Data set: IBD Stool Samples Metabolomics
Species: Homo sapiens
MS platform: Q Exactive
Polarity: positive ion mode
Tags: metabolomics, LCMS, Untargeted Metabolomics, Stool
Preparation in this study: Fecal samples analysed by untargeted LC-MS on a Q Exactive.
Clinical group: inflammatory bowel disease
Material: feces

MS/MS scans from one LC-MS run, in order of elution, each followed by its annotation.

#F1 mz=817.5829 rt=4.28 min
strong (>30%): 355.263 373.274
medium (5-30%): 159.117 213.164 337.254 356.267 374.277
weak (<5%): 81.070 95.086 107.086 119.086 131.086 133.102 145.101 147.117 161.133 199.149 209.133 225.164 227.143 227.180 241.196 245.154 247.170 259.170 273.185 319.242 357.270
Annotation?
The ion is C48H81O10+. Class: Steroids and steroid derivatives.
Structure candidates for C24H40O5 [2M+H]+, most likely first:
  cholic acid, CC(CCC(=O)O)C1CCC2C3C(O)CC4CC(O)CCC4(C)C3CC(O)C12C (0.30)
  something else (0.70)
Peak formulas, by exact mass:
  145.101 C11H13+
  159.117 C12H15+
  213.164 C16H21+
  245.154 C16H21O2+
  319.242 C24H31+
  337.254 C24H33O+
  355.263 C24H35O2+
  373.274 C24H37O3+

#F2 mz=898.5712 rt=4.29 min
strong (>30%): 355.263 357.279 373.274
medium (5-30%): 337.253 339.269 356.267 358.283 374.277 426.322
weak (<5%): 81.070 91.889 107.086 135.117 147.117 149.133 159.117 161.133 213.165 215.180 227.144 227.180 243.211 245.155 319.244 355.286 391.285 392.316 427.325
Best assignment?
Not annotated.

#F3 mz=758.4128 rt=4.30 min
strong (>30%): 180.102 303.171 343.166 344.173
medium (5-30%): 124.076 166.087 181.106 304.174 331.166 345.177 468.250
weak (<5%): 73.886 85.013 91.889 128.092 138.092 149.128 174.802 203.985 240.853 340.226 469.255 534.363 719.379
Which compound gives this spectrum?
Not annotated.

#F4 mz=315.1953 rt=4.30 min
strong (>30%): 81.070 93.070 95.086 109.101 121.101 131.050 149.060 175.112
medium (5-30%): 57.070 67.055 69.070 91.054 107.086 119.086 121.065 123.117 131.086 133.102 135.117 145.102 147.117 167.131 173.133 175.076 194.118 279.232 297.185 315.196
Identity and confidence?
The ion is C20H27O3+.
Peak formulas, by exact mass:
  57.070 C4H9+
  67.055 C5H7+
  69.070 C5H9+
  81.070 C6H9+
  91.054 C7H7+
  93.070 C7H9+
  95.086 C7H11+
  107.086 C8H11+
  109.101 C8H13+
  119.086 C9H11+
  121.065 C8H9O+
  121.101 C9H13+
  123.117 C9H15+
  131.050 C9H7O+
  131.086 C10H11+
  133.102 C10H13+
  135.117 C10H15+
  145.102 C11H13+
  147.117 C11H15+
  149.060 C9H9O2+
  173.133 C13H17+
  175.076 C11H11O2+
  175.112 C12H15O+
  297.185 C20H25O2+ (loss of H2O)
  315.196 C20H27O3+ precursor

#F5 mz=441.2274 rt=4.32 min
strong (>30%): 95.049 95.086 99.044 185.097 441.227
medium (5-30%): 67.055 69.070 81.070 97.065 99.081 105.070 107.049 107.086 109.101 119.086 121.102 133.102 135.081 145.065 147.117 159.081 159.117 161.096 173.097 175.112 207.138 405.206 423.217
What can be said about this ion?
The ion is C26H33O6+.
Peak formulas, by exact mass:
  67.055 C5H7+
  69.070 C5H9+
  81.070 C6H9+
  95.049 C6H7O+
  95.086 C7H11+
  97.065 C6H9O+
  99.044 C5H7O2+
  99.081 C6H11O+
  105.070 C8H9+
  107.049 C7H7O+
  107.086 C8H11+
  109.101 C8H13+
  119.086 C9H11+
  121.102 C9H13+
  133.102 C10H13+
  135.081 C9H11O+
  145.065 C10H9O+
  147.117 C11H15+
  159.081 C11H11O+
  159.117 C12H15+
  161.096 C11H13O+
  173.097 C12H13O+
  175.112 C12H15O+
  185.097 C13H13O+
  207.138 C13H19O2+
  405.206 C26H29O4+ (loss of 2 H2O)
  423.217 C26H31O5+ (loss of H2O)
  441.227 C26H33O6+ precursor

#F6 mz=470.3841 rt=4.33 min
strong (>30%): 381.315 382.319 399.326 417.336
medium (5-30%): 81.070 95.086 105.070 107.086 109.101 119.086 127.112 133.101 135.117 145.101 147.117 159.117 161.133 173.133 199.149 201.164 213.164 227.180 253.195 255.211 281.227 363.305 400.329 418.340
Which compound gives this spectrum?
Ion C27H52NO5+, likely [M+NH4]+ of C27H48O5; structure open. Class: Steroids and steroid derivatives.
Structure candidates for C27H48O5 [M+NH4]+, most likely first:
  5beta-Bufol, CC(CCCC(C)(O)CO)C1CCC2C3C(O)CC4CC(O)CCC4(C)C3CC(O)C12C (0.14)
  5b-Cholestane-3a,7a,12a,24,25-pentol, CC(CCC(O)C(C)(C)O)C1CCC2C3C(O)CC4CC(O)CCC4(C)C3CC(O)C12C (0.08)
  5b-Cholestane-3a,7a,12a,23R,25-pentol, CC(CC(O)CC(C)(C)O)C1CCC2C3C(O)CC4CC(O)CCC4(C)C3CC(O)C12C (0.05)
  5beta-cholestane-3alpha,7alpha,12alpha,24,26-pentol, CC(CO)C(O)CCC(C)C1CCC2C3C(O)CC4CC(O)CCC4(C)C3CC(O)C12C (0.04)
  something else (0.69)
Peak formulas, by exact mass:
  81.070 C6H9+
  95.086 C7H11+
  105.070 C8H9+
  107.086 C8H11+
  109.101 C8H13+
  119.086 C9H11+
  127.112 C8H15O+
  133.101 C10H13+
  135.117 C10H15+
  145.101 C11H13+
  147.117 C11H15+
  159.117 C12H15+
  161.133 C12H17+
  173.133 C13H17+
  199.149 C15H19+
  201.164 C15H21+
  213.164 C16H21+
  227.180 C17H23+
  253.195 C19H25+
  255.211 C19H27+
  381.315 C27H41O+ (loss of H11NO4)
  399.326 C27H43O2+ (loss of H9NO3)
  417.336 C27H45O3+ (loss of 2 H2O + NH3)

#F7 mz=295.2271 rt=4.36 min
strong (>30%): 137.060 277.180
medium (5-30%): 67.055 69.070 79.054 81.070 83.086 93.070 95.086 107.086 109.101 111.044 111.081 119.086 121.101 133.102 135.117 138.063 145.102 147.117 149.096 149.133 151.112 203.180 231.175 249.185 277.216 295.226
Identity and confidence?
The ion is C18H31O3+.
Peak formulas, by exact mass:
  67.055 C5H7+
  69.070 C5H9+
  79.054 C6H7+
  81.070 C6H9+
  83.086 C6H11+
  93.070 C7H9+
  95.086 C7H11+
  107.086 C8H11+
  109.101 C8H13+
  111.044 C6H7O2+
  111.081 C7H11O+
  119.086 C9H11+
  121.101 C9H13+
  133.102 C10H13+
  135.117 C10H15+
  137.060 C8H9O2+
  145.102 C11H13+
  147.117 C11H15+
  149.096 C10H13O+
  149.133 C11H17+
  151.112 C10H15O+
  203.180 C15H23+ (loss of C3H8O3)
  231.175 C16H23O+ (loss of C2H8O2)
  249.185 C16H25O2+ (loss of C2H6O)
  277.216 C18H29O2+ (loss of H2O)
  295.226 C18H31O3+ precursor

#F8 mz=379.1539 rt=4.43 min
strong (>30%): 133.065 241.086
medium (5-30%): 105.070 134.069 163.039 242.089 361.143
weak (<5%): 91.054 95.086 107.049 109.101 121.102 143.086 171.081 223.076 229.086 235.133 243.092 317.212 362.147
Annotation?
Ion C23H23O5+, likely [M+H]+ of C23H22O5; structure open.
Peak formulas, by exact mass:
  105.070 C8H9+
  133.065 C9H9O+
  163.039 C9H7O3+
  171.081 C12H11O+
  241.086 C15H13O3+
  361.143 C23H21O4+ (loss of H2O)

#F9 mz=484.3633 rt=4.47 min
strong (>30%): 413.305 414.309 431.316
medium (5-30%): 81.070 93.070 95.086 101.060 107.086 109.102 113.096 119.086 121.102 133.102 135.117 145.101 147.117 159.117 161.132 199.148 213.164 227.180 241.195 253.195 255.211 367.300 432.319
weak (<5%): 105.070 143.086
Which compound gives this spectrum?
Ion C27H50NO6+, likely [M+NH4]+ of C27H46O6; structure open. Class: Steroids and steroid derivatives.
Structure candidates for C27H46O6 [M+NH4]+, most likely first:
  CC(CCC(O)C(C)C(=O)O)C1CCC2C3C(O)CC4CC(O)CCC4(C)C3CC(O)C12C (0.13)
  CC(CCCC(C)(O)C(=O)O)C1CCC2C3C(O)CC4CC(O)CCC4(C)C3CC(O)C12C (0.11)
  CC(CCC(O)C(C)C(=O)O)C1C(O)CC2C3C(O)CC4CC(O)CCC4(C)C3CCC21C (0.03)
  something else (0.73)
Peak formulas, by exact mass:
  81.070 C6H9+
  93.070 C7H9+
  95.086 C7H11+
  101.060 C5H9O2+
  105.070 C8H9+
  107.086 C8H11+
  109.102 C8H13+
  113.096 C7H13O+
  119.086 C9H11+
  121.102 C9H13+
  133.102 C10H13+
  135.117 C10H15+
  143.086 C11H11+
  145.101 C11H13+
  147.117 C11H15+
  159.117 C12H15+
  161.132 C12H17+
  199.148 C15H19+
  213.164 C16H21+
  227.180 C17H23+
  241.195 C18H25+
  253.195 C19H25+
  255.211 C19H27+
  367.300 C26H39O+
  413.305 C27H41O3+ (loss of H9NO3)
  431.316 C27H43O4+ (loss of 2 H2O + NH3)

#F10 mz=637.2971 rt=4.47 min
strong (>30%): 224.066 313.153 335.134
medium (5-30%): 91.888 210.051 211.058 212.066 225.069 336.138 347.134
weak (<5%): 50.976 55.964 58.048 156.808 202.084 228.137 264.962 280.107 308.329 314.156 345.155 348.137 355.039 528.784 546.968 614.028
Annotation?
No confident match or formula.

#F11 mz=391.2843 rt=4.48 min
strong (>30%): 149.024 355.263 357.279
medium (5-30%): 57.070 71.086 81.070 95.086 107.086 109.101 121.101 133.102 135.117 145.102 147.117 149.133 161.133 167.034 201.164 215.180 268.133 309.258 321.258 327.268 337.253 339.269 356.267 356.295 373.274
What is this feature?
The ion is C24H39O4+.
Peak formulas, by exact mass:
  57.070 C4H9+
  71.086 C5H11+
  81.070 C6H9+
  95.086 C7H11+
  107.086 C8H11+
  109.101 C8H13+
  121.101 C9H13+
  133.102 C10H13+
  135.117 C10H15+
  145.102 C11H13+
  147.117 C11H15+
  149.024 C8H5O3+
  149.133 C11H17+
  161.133 C12H17+
  167.034 C8H7O4+
  201.164 C15H21+
  215.180 C16H23+
  309.258 C23H33+ (loss of CH6O4)
  327.268 C23H35O+ (loss of CH2O2 + H2O)
  337.253 C24H33O+ (loss of 3 H2O)
  355.263 C24H35O2+ (loss of 2 H2O)
  373.274 C24H37O3+ (loss of H2O)

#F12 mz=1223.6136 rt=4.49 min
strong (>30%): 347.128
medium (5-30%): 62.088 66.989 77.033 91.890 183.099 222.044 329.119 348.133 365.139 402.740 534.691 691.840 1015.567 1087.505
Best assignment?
Unassigned.
